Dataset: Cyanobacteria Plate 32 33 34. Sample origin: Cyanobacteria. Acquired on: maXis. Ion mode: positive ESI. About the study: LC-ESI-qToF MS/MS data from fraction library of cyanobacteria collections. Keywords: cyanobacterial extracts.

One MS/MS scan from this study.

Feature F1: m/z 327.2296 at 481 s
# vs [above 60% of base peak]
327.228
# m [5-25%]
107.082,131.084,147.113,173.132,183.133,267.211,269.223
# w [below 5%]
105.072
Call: C20H32NaO2+; most likely C20H32O2 as [M+Na]+. No structure assigned. (p = 0.98).
Peaks: 327.228: C20H32NaO2+ (precursor); 267.211: C20H27+; 173.132: C13H17+
Ranked candidates for C20H32O2 [M+Na]+: CC(=O)OC1CCC2C(CCC3C2CCC2(C)CCCC32)C1: 0.16; CC(=O)OC1CC2CCCCC2(C)C2CCC3CCCC3C12: 0.05; CC(=O)C1CCC2C3CCC4CC(O)CCC4C3CCC12C: 0.04; CC(=O)OC1CCC2C3CCC4CCCCC4C3CCC12C: 0.04; something else: 0.71
